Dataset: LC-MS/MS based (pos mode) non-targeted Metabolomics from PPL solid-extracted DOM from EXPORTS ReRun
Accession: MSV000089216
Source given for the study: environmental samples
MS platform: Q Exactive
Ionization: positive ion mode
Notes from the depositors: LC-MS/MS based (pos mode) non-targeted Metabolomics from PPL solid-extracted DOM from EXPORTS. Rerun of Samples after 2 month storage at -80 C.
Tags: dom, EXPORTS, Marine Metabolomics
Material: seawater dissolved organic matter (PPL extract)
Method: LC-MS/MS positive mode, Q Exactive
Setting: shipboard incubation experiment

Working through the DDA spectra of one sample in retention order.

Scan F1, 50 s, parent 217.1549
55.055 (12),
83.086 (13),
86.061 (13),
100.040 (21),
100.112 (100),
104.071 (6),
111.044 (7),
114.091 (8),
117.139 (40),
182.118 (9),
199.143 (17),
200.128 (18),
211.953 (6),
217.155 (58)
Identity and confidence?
Ion C10H21N2O3+, likely [M+H]+ of C10H20N2O3; structure open. Confidence 0.96.
Candidates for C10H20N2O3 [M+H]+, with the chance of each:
4-(6-aminohexylamino)-4-oxobutanoic acid, NCCCCCCNC(=O)CCC(=O)O (in silico) 17%
something else 83%
Peaks:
55.055 C4H7+ loss of C6H14N2O3
83.086 C6H11+ loss of C4H10N2O3
86.061 C4H8NO+ loss of C6H13NO2
100.040 C4H6NO2+ loss of C6H15NO
100.112 C6H14N+ loss of C4H7NO3
104.071 C4H10NO2+ loss of C6H11NO
111.044 C6H7O2+ loss of C4H14N2O
114.091 C6H12NO+ loss of C4H9NO2
117.139 C6H17N2+ loss of C4H4O3
182.118 C10H16NO2+ loss of H2O + NH3
200.128 C10H18NO3+ loss of NH3
217.155 precursor

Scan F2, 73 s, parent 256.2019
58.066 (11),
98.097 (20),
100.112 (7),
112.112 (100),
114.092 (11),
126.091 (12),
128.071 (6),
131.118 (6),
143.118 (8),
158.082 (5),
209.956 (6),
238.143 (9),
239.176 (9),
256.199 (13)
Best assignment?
Best ion formula, uncertain: C13H26N3O2+. Confidence 0.84.
Peaks:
58.066 C3H8N+ loss of C10H18N2O2
98.097 C6H12N+ loss of C7H14N2O2
100.112 C6H14N+ loss of C7H12N2O2
112.112 C7H14N+ loss of C6H12N2O2
114.092 C6H12NO+ loss of C7H14N2O
126.091 C7H12NO+ loss of C6H14N2O
128.071 C6H10NO2+ loss of C7H16N2
131.118 C6H15N2O+ loss of C7H11NO
143.118 C7H15N2O+ loss of C6H11NO
239.176 C13H23N2O2+ loss of NH3
256.199 precursor

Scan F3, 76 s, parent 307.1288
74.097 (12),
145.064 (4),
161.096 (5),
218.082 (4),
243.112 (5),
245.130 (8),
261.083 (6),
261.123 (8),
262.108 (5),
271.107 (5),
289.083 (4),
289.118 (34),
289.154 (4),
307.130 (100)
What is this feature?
Ion formula C15H19N2O5+; adduct and structure open. Confidence 0.91.
Peaks:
74.097 C4H12N+
145.064 C10H9O+ loss of C5H10N2O4
161.096 C11H13O+ loss of C4H6N2O4
218.082 C12H12NO3+ loss of C3H7NO2
245.130 C14H17N2O2+ loss of CH2O3
262.108 C14H16NO4+ loss of CH3NO
289.118 C15H17N2O4+ loss of H2O
307.130 precursor

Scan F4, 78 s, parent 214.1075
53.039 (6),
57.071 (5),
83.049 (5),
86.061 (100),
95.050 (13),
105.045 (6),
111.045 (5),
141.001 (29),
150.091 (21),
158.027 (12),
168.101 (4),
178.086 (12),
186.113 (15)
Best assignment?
Ion formula C10H16NO4+; adduct and structure open. Class: Carboxylic acids and derivatives. Confidence 1.00.
Peaks:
53.039 C4H5+ loss of C6H11NO4
57.071 C4H9+ loss of C6H7NO4
83.049 C5H7O+ loss of C5H9NO3
86.061 C4H8NO+ loss of C6H8O3
95.050 C6H7O+ loss of C4H9NO3
111.045 C6H7O2+ loss of C4H9NO2
150.091 C9H12NO+ loss of CH2O2 + H2O
178.086 C10H12NO2+ loss of 2 H2O
186.113 C9H16NO3+ loss of CO

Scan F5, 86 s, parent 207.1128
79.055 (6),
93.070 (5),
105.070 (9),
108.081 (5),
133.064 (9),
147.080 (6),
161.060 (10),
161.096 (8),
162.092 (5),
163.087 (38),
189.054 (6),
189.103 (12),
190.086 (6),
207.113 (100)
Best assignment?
Ion formula C11H15N2O2+; adduct and structure open. Confidence 0.95.
Peaks:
79.055 C6H7+ loss of C5H8N2O2
93.070 C7H9+ loss of C4H6N2O2
105.070 C8H9+ loss of C3H6N2O2
108.081 C7H10N+ loss of C4H5NO2
133.064 C9H9O+ loss of C2H6N2O
147.080 C10H11O+ loss of CH4N2O
161.060 C10H9O2+ loss of CH6N2
162.092 C10H12NO+ loss of CH3NO
163.087 C9H11N2O+ loss of C2H4O
189.103 C11H13N2O+ loss of H2O
190.086 C11H12NO2+ loss of NH3
207.113 precursor

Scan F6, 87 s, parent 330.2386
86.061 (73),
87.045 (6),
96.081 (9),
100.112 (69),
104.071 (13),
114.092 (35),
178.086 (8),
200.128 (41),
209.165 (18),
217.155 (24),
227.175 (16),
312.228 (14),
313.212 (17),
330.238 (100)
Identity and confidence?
Ion C16H32N3O4+, likely [M+H]+ of C16H31N3O4; structure open. Confidence 0.96.
Candidates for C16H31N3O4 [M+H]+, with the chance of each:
NCCCCCC(=O)NCCCCCC(=O)NCCCC(=O)O (in silico) 21%
something else 79%
Peaks:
86.061 C4H8NO+
87.045 C4H7O2+
96.081 C6H10N+
100.112 C6H14N+
104.071 C4H10NO2+
114.092 C6H12NO+
178.086 C10H12NO2+ loss of C6H20N2O2
200.128 C10H18NO3+ loss of C6H14N2O
209.165 C12H21N2O+ loss of C4H11NO3
217.155 C10H21N2O3+ loss of C6H11NO
227.175 C12H23N2O2+ loss of C4H9NO2
313.212 C16H29N2O4+ loss of NH3
330.238 precursor

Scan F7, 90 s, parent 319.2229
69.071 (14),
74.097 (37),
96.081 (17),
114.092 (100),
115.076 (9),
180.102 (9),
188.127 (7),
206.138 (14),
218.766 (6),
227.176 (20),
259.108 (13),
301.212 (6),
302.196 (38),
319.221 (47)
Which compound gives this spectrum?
Ion C15H31N2O5+, likely [M+H]+ of C15H30N2O5; structure open. Class: Fatty Acyls. Confidence 0.99.
Candidates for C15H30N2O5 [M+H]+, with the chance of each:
NCCCCCC(=O)NCCCCCC(=O)OCC(O)CO (in silico) 21%
something else 79%
Peaks:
69.071 C5H9+
74.097 C4H12N+
96.081 C6H10N+
114.092 C6H12NO+
115.076 C6H11O2+
206.138 C9H20NO4+ loss of C6H11NO
227.176 C12H23N2O2+ loss of C3H8O3
302.196 C15H28NO5+ loss of NH3
319.221 precursor

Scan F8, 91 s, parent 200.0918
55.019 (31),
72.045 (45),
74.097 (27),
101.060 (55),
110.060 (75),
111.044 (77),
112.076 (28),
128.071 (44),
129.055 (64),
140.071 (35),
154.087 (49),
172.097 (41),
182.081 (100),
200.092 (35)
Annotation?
Ion formula C9H14NO4+; adduct and structure open. Confidence 1.00.
Peaks:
55.019 C3H3O+ loss of C6H11NO3
72.045 C3H6NO+ loss of C6H8O3
101.060 C5H9O2+ loss of C4H5NO2
110.060 C6H8NO+ loss of C3H6O3
111.044 C6H7O2+ loss of C3H7NO2
112.076 C6H10NO+ loss of C3H4O3
128.071 C6H10NO2+ loss of C3H4O2
129.055 C6H9O3+ loss of C3H5NO
140.071 C7H10NO2+ loss of C2H4O2
154.087 C8H12NO2+ loss of CH2O2
172.097 C8H14NO3+ loss of CO
182.081 C9H12NO3+ loss of H2O
200.092 precursor

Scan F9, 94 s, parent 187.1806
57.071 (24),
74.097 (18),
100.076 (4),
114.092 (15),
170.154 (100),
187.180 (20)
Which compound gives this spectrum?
Ion C10H23N2O+, likely [M+H]+ of C10H22N2O; structure open. Confidence 0.98.
Peaks:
57.071 C4H9+ loss of C6H14N2O
74.097 C4H12N+ loss of C6H11NO
100.076 C5H10NO+ loss of C5H13N
114.092 C6H12NO+ loss of C4H11N
170.154 C10H20NO+ loss of NH3
187.180 precursor

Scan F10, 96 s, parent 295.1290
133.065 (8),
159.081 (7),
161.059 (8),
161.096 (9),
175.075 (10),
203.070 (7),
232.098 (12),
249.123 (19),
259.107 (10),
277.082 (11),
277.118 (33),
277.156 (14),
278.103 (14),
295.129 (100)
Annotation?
Ion formula C14H19N2O5+; adduct and structure open. Confidence 0.99.
Peaks:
133.065 C9H9O+ loss of C5H10N2O4
159.081 C11H11O+ loss of C3H8N2O4
161.059 C10H9O2+ loss of C4H10N2O3
161.096 C11H13O+ loss of C3H6N2O4
175.075 C11H11O2+ loss of C3H8N2O3
203.070 C12H11O3+ loss of C2H8N2O2
232.098 C13H14NO3+ loss of CH5NO2
277.118 C14H17N2O4+ loss of H2O
278.103 C14H16NO5+ loss of NH3
295.129 precursor

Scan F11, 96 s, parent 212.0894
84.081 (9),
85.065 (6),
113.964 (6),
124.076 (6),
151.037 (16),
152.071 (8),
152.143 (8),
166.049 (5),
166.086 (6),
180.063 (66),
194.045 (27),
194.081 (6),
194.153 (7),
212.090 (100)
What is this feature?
Ion C8H15NNaO4+, likely [M+Na]+ of C8H15NO4; structure open. Class: Carboxylic acids and derivatives. Another ion of the same compound would help confirm this. Confidence 0.90.
Peaks:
84.081 C5H10N+ loss of C3H5NaO4
85.065 C5H9O+ loss of C3H6NNaO3
124.076 C7H10NO+ loss of CH5NaO3
151.037 C6H8NaO3+ loss of C2H7NO
152.071 C8H10NO2+ loss of H5NaO2
180.063 C7H11NNaO3+ loss of CH4O
212.090 precursor

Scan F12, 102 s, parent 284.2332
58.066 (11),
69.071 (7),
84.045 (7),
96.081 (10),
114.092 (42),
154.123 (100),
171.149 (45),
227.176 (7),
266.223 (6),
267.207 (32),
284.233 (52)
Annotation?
Ion C15H30N3O2+, likely [M+H]+ of C15H29N3O2; structure open. Confidence 0.98.
Peaks:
58.066 C3H8N+
69.071 C5H9+
84.045 C4H6NO+
96.081 C6H10N+ loss of C9H20N2O2
114.092 C6H12NO+ loss of C9H18N2O
154.123 C9H16NO+ loss of C6H14N2O
171.149 C9H19N2O+ loss of C6H11NO
227.176 C12H23N2O2+ loss of C3H7N
266.223 C15H28N3O+ loss of H2O
267.207 C15H27N2O2+ loss of NH3
284.233 precursor

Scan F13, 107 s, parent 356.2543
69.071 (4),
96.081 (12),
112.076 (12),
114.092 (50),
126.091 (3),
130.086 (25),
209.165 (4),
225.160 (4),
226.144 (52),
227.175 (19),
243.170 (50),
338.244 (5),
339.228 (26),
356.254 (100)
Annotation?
Ion formula C18H34N3O4+; adduct and structure open. Confidence 0.99.
Peaks:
69.071 C5H9+
96.081 C6H10N+
112.076 C6H10NO+
114.092 C6H12NO+
126.091 C7H12NO+
130.086 C6H12NO2+
209.165 C12H21N2O+ loss of C6H13NO3
225.160 C12H21N2O2+ loss of C6H13NO2
226.144 C12H20NO3+ loss of C6H14N2O
227.175 C12H23N2O2+ loss of C6H11NO2
243.170 C12H23N2O3+ loss of C6H11NO
338.244 C18H32N3O3+ loss of H2O
339.228 C18H31N2O4+ loss of NH3
356.254 precursor

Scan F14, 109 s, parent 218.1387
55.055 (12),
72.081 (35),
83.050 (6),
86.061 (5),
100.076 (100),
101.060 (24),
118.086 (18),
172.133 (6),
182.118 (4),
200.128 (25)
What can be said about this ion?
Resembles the [M+H]+ spectrum of 3-hydroxynonanoyl 2-aminopentanoic acid (CCCCCCC(O)CC(=O)NC(CCC)C(=O)O, m/z 274.2013); the precursor differs by -C4H8. Ion C10H20NO4+, neutral C10H19NO4. Reads as C4H8 fewer (shorter chain). The scaffold is a hypothesis.
Peaks:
55.055 C4H7+ loss of C6H13NO4
83.050 C5H7O+ loss of C5H13NO3
100.076 C5H10NO+ loss of C5H10O3
101.060 C5H9O2+ loss of C5H11NO2
118.086 C5H12NO2+ loss of C5H8O2
182.118 C10H16NO2+ loss of 2 H2O
200.128 C10H18NO3+ loss of H2O

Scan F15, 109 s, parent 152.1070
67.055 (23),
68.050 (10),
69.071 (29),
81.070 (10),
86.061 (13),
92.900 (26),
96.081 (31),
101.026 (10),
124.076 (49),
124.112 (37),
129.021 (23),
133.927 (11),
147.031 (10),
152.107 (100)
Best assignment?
Ion formula C9H14NO+; adduct and structure open. Confidence 1.00.
Peaks:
67.055 C5H7+ loss of C4H7NO
68.050 C4H6N+ loss of C5H8O
69.071 C5H9+ loss of C4H5NO
81.070 C6H9+ loss of C3H5NO
86.061 C4H8NO+ loss of C5H6
96.081 C6H10N+ loss of C3H4O
124.076 C7H10NO+ loss of C2H4
124.112 C8H14N+ loss of CO
152.107 precursor

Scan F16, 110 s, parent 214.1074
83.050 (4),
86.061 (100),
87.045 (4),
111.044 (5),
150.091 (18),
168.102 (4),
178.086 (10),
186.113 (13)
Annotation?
Ion formula C10H16NO4+; adduct and structure open. Confidence 1.00.
Peaks:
83.050 C5H7O+ loss of C5H9NO3
86.061 C4H8NO+ loss of C6H8O3
87.045 C4H7O2+ loss of C6H9NO2
111.044 C6H7O2+ loss of C4H9NO2
150.091 C9H12NO+ loss of CH2O2 + H2O
168.102 C9H14NO2+ loss of CH2O2
178.086 C10H12NO2+ loss of 2 H2O
186.113 C9H16NO3+ loss of CO

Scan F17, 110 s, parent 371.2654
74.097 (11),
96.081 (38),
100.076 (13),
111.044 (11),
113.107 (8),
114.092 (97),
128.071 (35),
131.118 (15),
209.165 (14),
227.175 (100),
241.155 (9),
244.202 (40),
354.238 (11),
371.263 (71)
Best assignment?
No confident match or formula.

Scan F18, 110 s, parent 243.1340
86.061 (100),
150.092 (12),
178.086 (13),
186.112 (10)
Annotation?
Ion formula C11H19N2O4+; adduct and structure open. Class: Carboxylic acids and derivatives. Confidence 0.99.
Peaks:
86.061 C4H8NO+ loss of C7H11NO3
150.092 C9H12NO+ loss of C2H7NO3
178.086 C10H12NO2+ loss of CH7NO2
186.112 C9H16NO3+ loss of C2H3NO

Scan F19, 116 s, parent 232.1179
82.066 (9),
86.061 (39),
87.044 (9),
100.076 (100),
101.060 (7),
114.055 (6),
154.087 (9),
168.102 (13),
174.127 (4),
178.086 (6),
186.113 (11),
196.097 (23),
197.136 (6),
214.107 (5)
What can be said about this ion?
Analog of 3-hydroxybutyroyl 5-aminovaleric acid (CC(O)CC(=O)NCCCCC(=O)O); mass difference +27.9949, +CO. Ion C10H18NO5+, neutral C10H17NO5. The link is tentative.
Peaks:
82.066 C5H8N+ loss of C5H10O5
86.061 C4H8NO+ loss of C6H10O4
87.044 C4H7O2+ loss of C6H11NO3
100.076 C5H10NO+ loss of C5H8O4
101.060 C5H9O2+ loss of C5H9NO3
114.055 C5H8NO2+ loss of C5H10O3
154.087 C8H12NO2+ loss of C2H6O3
168.102 C9H14NO2+ loss of CH2O2 + H2O
186.113 C9H16NO3+ loss of CH2O2
196.097 C10H14NO3+ loss of 2 H2O

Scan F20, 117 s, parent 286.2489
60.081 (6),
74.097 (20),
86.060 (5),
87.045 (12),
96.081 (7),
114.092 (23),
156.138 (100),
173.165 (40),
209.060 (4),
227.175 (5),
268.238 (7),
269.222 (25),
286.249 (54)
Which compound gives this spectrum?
Ion C15H32N3O2+, likely [M+H]+ of C15H31N3O2; structure open. Confidence 0.97.
Candidates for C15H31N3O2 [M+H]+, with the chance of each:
6-amino-N-[6-oxo-6-(propylamino)hexyl]hexanamide, CCCNC(=O)CCCCCNC(=O)CCCCCN 30%
something else 70%
Peaks:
60.081 C3H10N+
74.097 C4H12N+
86.060 C4H8NO+
87.045 C4H7O2+ loss of C11H25N3
96.081 C6H10N+ loss of C9H22N2O2
114.092 C6H12NO+ loss of C9H20N2O
156.138 C9H18NO+ loss of C6H14N2O
173.165 C9H21N2O+ loss of C6H11NO
268.238 C15H30N3O+ loss of H2O
269.222 C15H29N2O2+ loss of NH3
286.249 precursor
